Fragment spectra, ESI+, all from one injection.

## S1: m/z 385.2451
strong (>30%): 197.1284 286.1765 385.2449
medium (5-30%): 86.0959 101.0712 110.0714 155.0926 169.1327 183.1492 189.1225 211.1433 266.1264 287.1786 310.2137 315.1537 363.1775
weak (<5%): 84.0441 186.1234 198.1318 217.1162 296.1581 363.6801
Ion C18H33N4O5+, likely [M+H]+ of C18H32N4O5; structure open. Class: Polypeptides. Eluted at 2.0 min.
Ranked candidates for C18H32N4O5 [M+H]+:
  CC(C)CC(NC(=O)C1CCCN1C(=O)C(N)C(C)C)C(=O)NCC(=O)O (in silico), p=0.15
  CCC(C)C(NC(=O)C1CCCN1C(=O)C(N)C(C)C)C(=O)NCC(=O)O (in silico), p=0.04
  other, p=0.81
Peaks:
  86.0959 C5H12N+
  101.0712 C4H9N2O+
  110.0714 C5H8N3+
  155.0926 C6H11N4O+
  169.1327 C9H17N2O+
  183.1492 C10H19N2O+
  189.1225 C8H17N2O3+ loss of C10H16N2O2
  197.1284 C10H17N2O2+ loss of C8H16N2O3
  211.1433 C11H19N2O2+ loss of C7H14N2O3
  217.1162 C9H17N2O4+ loss of C9H16N2O
  286.1765 C13H24N3O4+ loss of C5H9NO
  385.2449 C18H33N4O5+ precursor

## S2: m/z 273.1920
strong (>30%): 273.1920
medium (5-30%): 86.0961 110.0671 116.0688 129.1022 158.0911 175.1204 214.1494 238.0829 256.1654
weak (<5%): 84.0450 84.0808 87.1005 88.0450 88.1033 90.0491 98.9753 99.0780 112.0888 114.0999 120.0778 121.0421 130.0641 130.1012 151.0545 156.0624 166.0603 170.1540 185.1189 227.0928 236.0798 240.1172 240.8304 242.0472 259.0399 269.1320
Ion C12H25N4O3+, likely [M+H]+ of C12H24N4O3; structure open. Eluted at 2.0 min.
Ranked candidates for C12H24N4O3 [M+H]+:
  Arg-C6:0, CCCCCC(=O)NC(CCCNC(=N)N)C(=O)O (in silico), p=0.11
  CC(C)CCC(=O)NC(CCCNC(=N)N)C(=O)O (in silico), p=0.04
  other, p=0.85
Peaks:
  84.0450 C4H6NO+ loss of C8H19N3O2
  84.0808 C5H10N+ loss of C7H15N3O3
  86.0961 C5H12N+ loss of C7H13N3O3
  129.1022 C6H13N2O+ loss of C6H12N2O2
  130.0641 C9H8N+ loss of C3H17N3O3
  158.0911 C6H12N3O2+ loss of C6H13NO
  170.1540 C10H20NO+ loss of C2H5N3O2
  256.1654 C12H22N3O3+ loss of NH3
  273.1920 C12H25N4O3+ precursor

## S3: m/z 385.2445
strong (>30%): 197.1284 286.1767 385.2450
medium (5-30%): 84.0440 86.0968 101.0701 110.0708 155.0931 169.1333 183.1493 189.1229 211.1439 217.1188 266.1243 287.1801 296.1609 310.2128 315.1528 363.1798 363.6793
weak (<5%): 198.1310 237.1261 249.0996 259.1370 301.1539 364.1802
Ion C18H33N4O5+, likely [M+H]+ of C18H32N4O5; structure open. Eluted at 2.0 min.
Ranked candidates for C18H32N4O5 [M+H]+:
  CC(C)CC(NC(=O)C1CCCN1C(=O)C(N)C(C)C)C(=O)NCC(=O)O (in silico), p=0.15
  CCC(C)C(NC(=O)C1CCCN1C(=O)C(N)C(C)C)C(=O)NCC(=O)O (in silico), p=0.04
  other, p=0.81
Peaks:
  84.0440 C4H6NO+
  86.0968 C5H12N+
  101.0701 C4H9N2O+
  110.0708 C5H8N3+
  155.0931 C6H11N4O+
  169.1333 C9H17N2O+
  183.1493 C10H19N2O+
  189.1229 C8H17N2O3+ loss of C10H16N2O2
  197.1284 C10H17N2O2+ loss of C8H16N2O3
  211.1439 C11H19N2O2+ loss of C7H14N2O3
  217.1188 C9H17N2O4+ loss of C9H16N2O
  310.2128 C16H28N3O3+ loss of C2H5NO2
  385.2450 C18H33N4O5+ precursor

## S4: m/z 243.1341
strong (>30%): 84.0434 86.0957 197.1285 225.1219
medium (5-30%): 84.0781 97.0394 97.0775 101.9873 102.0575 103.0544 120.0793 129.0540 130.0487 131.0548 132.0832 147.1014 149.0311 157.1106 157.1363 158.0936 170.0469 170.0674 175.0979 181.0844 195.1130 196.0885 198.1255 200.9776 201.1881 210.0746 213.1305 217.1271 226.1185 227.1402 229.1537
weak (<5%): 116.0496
Ion C11H19N2O4+, likely [M+H]+ of C11H18N2O4; structure open. Eluted at 2.0 min.
Ranked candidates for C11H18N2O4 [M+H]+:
  CC(C)CC1NC(=O)C(CCC(=O)O)NC1=O, p=0.26
  other, p=0.74
Peaks:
  84.0434 C4H6NO+ loss of C7H13NO3
  86.0957 C5H12N+ loss of C6H7NO4
  97.0394 C4H5N2O+ loss of C7H14O3
  103.0544 C8H7+ loss of C3H12N2O4
  116.0496 C8H6N+ loss of C3H13NO4
  129.0540 C6H9O3+ loss of C5H10N2O
  130.0487 C5H8NO3+ loss of C6H11NO
  147.1014 C7H15O3+ loss of C4H4N2O
  181.0844 C10H13O3+ loss of CH6N2O
  195.1130 C10H15N2O2+ loss of CH4O2
  197.1285 C10H17N2O2+ loss of CH2O2
  225.1219 C11H17N2O3+ loss of H2O

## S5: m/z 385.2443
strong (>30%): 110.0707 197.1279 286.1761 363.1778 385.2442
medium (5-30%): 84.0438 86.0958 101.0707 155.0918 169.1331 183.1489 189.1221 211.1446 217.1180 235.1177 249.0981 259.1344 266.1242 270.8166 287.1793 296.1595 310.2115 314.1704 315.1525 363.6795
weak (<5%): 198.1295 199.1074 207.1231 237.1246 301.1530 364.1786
Ion C18H33N4O5+, likely [M+H]+ of C18H32N4O5; structure open. Class: Polypeptides. Eluted at 2.0 min.
Ranked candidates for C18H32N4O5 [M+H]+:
  CC(C)CC(NC(=O)C1CCCN1C(=O)C(N)C(C)C)C(=O)NCC(=O)O (in silico), p=0.15
  CCC(C)C(NC(=O)C1CCCN1C(=O)C(N)C(C)C)C(=O)NCC(=O)O (in silico), p=0.04
  other, p=0.81
Peaks:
  84.0438 C4H6NO+
  86.0958 C5H12N+
  101.0707 C4H9N2O+
  110.0707 C5H8N3+
  155.0918 C6H11N4O+
  169.1331 C9H17N2O+
  183.1489 C10H19N2O+
  189.1221 C8H17N2O3+ loss of C10H16N2O2
  197.1279 C10H17N2O2+ loss of C8H16N2O3
  199.1074 C9H15N2O3+ loss of C9H18N2O2
  211.1446 C11H19N2O2+ loss of C7H14N2O3
  217.1180 C9H17N2O4+ loss of C9H16N2O
  266.1242 C13H18N2O4+•
  286.1761 C13H24N3O4+ loss of C5H9NO
  296.1595 C14H22N3O4+ loss of C4H11NO
  310.2115 C16H28N3O3+ loss of C2H5NO2
  314.1704 C14H24N3O5+ loss of C4H9N
  385.2442 C18H33N4O5+ precursor

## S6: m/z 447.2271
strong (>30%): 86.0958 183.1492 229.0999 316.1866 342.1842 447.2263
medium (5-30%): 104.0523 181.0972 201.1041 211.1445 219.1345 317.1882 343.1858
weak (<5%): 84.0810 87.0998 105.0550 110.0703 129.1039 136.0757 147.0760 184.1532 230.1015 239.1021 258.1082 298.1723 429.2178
Ion C19H35N4O6S+, likely [M+H]+ of C19H34N4O6S; structure open. Eluted at 2.1 min.
Ranked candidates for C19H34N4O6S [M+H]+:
  CSCCC(N)C(=O)N1CCCC1C(=O)NC(CC(C)C)C(=O)NC(CO)C(=O)O (in silico), p=0.08
  CCC(C)C(NC(=O)C1CCCN1C(=O)C(N)CCSC)C(=O)NC(CO)C(=O)O (in silico), p=0.07
  other, p=0.85
Peaks:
  86.0958 C5H12N+
  104.0523 C4H10NS+
  110.0703 C5H8N3+
  136.0757 C8H10NO+
  147.0760 C5H11N2O3+
  181.0972 C9H13N2O2+
  183.1492 C10H19N2O+
  201.1041 C9H17N2OS+
  211.1445 C11H19N2O2+
  219.1345 C9H19N2O4+
  316.1866 C14H26N3O5+ loss of C5H9NOS
  342.1842 C16H28N3O3S+ loss of C3H7NO3
  447.2263 C19H35N4O6S+ precursor

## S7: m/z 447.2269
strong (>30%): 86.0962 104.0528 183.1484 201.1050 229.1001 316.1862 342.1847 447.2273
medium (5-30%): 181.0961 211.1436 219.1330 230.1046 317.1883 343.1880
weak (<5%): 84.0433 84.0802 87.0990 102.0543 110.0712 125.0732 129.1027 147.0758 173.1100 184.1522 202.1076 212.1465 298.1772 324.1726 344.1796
Ion C19H35N4O6S+, likely [M+H]+ of C19H34N4O6S; structure open. Eluted at 2.1 min.
Ranked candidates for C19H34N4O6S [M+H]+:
  CSCCC(N)C(=O)N1CCCC1C(=O)NC(CC(C)C)C(=O)NC(CO)C(=O)O (in silico), p=0.08
  CCC(C)C(NC(=O)C1CCCN1C(=O)C(N)CCSC)C(=O)NC(CO)C(=O)O (in silico), p=0.07
  other, p=0.85
Peaks:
  86.0962 C5H12N+
  104.0528 C4H10NS+
  173.1100 C8H17N2S+
  181.0961 C9H13N2O2+
  183.1484 C10H19N2O+
  201.1050 C9H17N2OS+
  211.1436 C11H19N2O2+
  219.1330 C9H19N2O4+
  316.1862 C14H26N3O5+ loss of C5H9NOS
  342.1847 C16H28N3O3S+ loss of C3H7NO3
  344.1796 C15H26N3O6+ loss of C4H9NS
  447.2273 C19H35N4O6S+ precursor

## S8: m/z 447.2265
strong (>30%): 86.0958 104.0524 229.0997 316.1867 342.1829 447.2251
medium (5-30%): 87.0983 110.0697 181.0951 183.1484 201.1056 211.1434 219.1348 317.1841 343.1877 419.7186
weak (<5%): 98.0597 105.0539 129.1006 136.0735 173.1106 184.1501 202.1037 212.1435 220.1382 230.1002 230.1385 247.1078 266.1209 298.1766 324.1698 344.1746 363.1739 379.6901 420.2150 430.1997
Ion C19H35N4O6S+, likely [M+H]+ of C19H34N4O6S; structure open. Eluted at 2.1 min.
Ranked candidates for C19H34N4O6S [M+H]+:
  CSCCC(N)C(=O)N1CCCC1C(=O)NC(CC(C)C)C(=O)NC(CO)C(=O)O (in silico), p=0.08
  CCC(C)C(NC(=O)C1CCCN1C(=O)C(N)CCSC)C(=O)NC(CO)C(=O)O (in silico), p=0.07
  other, p=0.85
Peaks:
  86.0958 C5H12N+
  104.0524 C4H10NS+
  110.0697 C5H8N3+
  183.1484 C10H19N2O+
  201.1056 C9H17N2OS+
  211.1434 C11H19N2O2+
  219.1348 C9H19N2O4+
  316.1867 C14H26N3O5+ loss of C5H9NOS
  317.1841 C18H25N2O3+ loss of CH10N2O3S
  342.1829 C16H28N3O3S+ loss of C3H7NO3
  420.2150 C18H34N3O6S+ loss of HCN
  430.1997 C19H32N3O6S+ loss of NH3
  447.2251 C19H35N4O6S+ precursor

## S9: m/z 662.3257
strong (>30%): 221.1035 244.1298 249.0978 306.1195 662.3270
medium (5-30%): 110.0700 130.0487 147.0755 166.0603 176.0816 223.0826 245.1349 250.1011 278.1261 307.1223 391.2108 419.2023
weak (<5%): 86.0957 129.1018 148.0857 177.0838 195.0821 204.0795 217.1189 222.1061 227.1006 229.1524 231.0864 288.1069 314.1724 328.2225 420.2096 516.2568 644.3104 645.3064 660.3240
Ion C29H44N9O9+, likely [M+H]+ of C29H43N9O9; structure open. Eluted at 2.2 min.
Ranked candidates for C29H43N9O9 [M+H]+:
  CC(C)CC(NC(=O)CNC(=O)C(Cc1cnc[nH]1)NC(=O)C1CCC(=O)N1)C(=O)N1CCCC1C(=O)NC(CCC(N)=O)C(=O)O (in silico), p=0.12
  CCC(C)C(NC(=O)CNC(=O)C(Cc1cnc[nH]1)NC(=O)C1CCC(=O)N1)C(=O)N1CCCC1C(=O)NC(CCC(N)=O)C(=O)O (in silico), p=0.09
  other, p=0.79
Peaks:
  86.0957 C5H12N+
  110.0700 C5H8N3+
  129.1018 C6H13N2O+
  130.0487 C5H8NO3+
  147.0755 C5H11N2O3+
  148.0857 C8H10N3+
  166.0603 C7H8N3O2+
  176.0816 C9H10N3O+
  204.0795 C15H10N+
  221.1035 C10H13N4O2+
  223.0826 C9H11N4O3+
  662.3270 C29H44N9O9+ precursor

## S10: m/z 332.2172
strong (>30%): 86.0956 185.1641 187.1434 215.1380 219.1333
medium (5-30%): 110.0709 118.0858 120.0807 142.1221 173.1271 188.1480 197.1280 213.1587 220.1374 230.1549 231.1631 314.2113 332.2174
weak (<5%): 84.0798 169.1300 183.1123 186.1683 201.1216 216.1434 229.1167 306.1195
Ion C15H30N3O5+, likely [M+H]+ of C15H29N3O5; structure open. Eluted at 2.3 min.
Peaks:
  86.0956 C5H12N+
  110.0709 C5H8N3+
  118.0858 C5H12NO2+
  142.1221 C8H16NO+ loss of C7H14N2O4
  173.1271 C8H17N2O2+ loss of C7H13NO3
  185.1641 C10H21N2O+ loss of C5H9NO4
  187.1434 C9H19N2O2+ loss of C6H11NO3
  197.1280 C10H17N2O2+ loss of C5H13NO3
  201.1216 C9H17N2O3+ loss of C6H13NO2
  213.1587 C11H21N2O2+ loss of C4H9NO3
  215.1380 C10H19N2O3+ loss of C5H11NO2
  219.1333 C9H19N2O4+ loss of C6H11NO
  332.2174 C15H30N3O5+ precursor

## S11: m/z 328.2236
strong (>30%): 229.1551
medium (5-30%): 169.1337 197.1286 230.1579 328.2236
Ion C16H30N3O4+, likely [M+H]+ of C16H29N3O4; structure open. Eluted at 2.3 min.
Ranked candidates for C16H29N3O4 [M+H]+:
  Diprotin B, CC(C)CC(NC(=O)C1CCCN1C(=O)C(N)C(C)C)C(=O)O, p=0.50
  CCC(C)C(NC(=O)C1CCCN1C(=O)C(N)C(C)C)C(=O)O, p=0.31
  other, p=0.19
Peaks:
  169.1337 C9H17N2O+ loss of C7H13NO3
  197.1286 C10H17N2O2+ loss of C6H13NO2
  229.1551 C11H21N2O3+ loss of C5H9NO
  328.2236 C16H30N3O4+ precursor

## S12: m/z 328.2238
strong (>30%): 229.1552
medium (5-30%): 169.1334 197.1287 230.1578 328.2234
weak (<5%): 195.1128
Ion C16H30N3O4+, likely [M+H]+ of C16H29N3O4; structure open. Class: Carboxylic acids and derivatives. Eluted at 2.3 min.
Ranked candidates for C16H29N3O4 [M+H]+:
  Diprotin B, CC(C)CC(NC(=O)C1CCCN1C(=O)C(N)C(C)C)C(=O)O, p=0.50
  CCC(C)C(NC(=O)C1CCCN1C(=O)C(N)C(C)C)C(=O)O, p=0.31
  other, p=0.19
Peaks:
  169.1334 C9H17N2O+ loss of C7H13NO3
  197.1287 C10H17N2O2+ loss of C6H13NO2
  229.1552 C11H21N2O3+ loss of C5H9NO
  328.2234 C16H30N3O4+ precursor

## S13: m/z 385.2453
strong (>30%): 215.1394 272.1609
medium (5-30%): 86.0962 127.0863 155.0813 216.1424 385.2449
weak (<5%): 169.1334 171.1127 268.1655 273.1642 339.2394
Ion C18H33N4O5+, likely [M+H]+ of C18H32N4O5; structure open. Eluted at 2.4 min.
Ranked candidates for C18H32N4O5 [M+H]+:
  CCC(C)C(N)C(=O)NCC(=O)N1CCCC1C(=O)NC(C(=O)O)C(C)C (in silico), p=0.11
  CC(C)CC(N)C(=O)NCC(=O)N1CCCC1C(=O)NC(C(=O)O)C(C)C (in silico), p=0.11
  other, p=0.78
Peaks:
  86.0962 C5H12N+
  127.0863 C6H11N2O+
  155.0813 C7H11N2O2+
  215.1394 C10H19N2O3+ loss of C8H14N2O2
  268.1655 C13H22N3O3+ loss of C5H11NO2
  385.2449 C18H33N4O5+ precursor

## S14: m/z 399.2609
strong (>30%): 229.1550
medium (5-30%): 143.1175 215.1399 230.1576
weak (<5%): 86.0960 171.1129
Ion C19H35N4O5+, likely [M+H]+ of C19H34N4O5; structure open. Eluted at 2.4 min.
Peaks:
  86.0960 C5H12N+
  143.1175 C7H15N2O+
  171.1129 C8H15N2O2+
  215.1399 C10H19N2O3+ loss of C9H16N2O2
  229.1550 C11H21N2O3+ loss of C8H14N2O2

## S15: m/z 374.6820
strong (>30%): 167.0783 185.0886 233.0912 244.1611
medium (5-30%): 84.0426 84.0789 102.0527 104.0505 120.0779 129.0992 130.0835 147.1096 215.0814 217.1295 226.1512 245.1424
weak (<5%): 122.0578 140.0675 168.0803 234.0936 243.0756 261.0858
Not annotated. Eluted at 2.4 min.

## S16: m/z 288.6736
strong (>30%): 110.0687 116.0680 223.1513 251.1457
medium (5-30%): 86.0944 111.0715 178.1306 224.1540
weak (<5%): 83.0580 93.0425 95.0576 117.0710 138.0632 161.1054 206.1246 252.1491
Unknown. Eluted at 2.4 min.

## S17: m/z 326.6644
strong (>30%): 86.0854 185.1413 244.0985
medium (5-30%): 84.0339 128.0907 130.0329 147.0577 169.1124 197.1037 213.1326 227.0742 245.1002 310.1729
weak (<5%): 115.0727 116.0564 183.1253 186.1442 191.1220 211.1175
No annotation. Eluted at 2.5 min.

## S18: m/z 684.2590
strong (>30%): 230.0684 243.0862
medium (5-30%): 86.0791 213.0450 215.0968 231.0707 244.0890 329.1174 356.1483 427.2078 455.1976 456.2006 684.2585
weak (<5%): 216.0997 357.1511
No annotation. Eluted at 2.5 min.

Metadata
Study organism: Homo sapiens
Instrument: maXis
Sample metadata: material: culture supernatant; medium: tryptic soy broth; extract: SPE, 100% methanol elution; method: C18 reverse phase, positive ESI, maXis Impact HD; setting: aerobic
Data set: HMP cultures full set
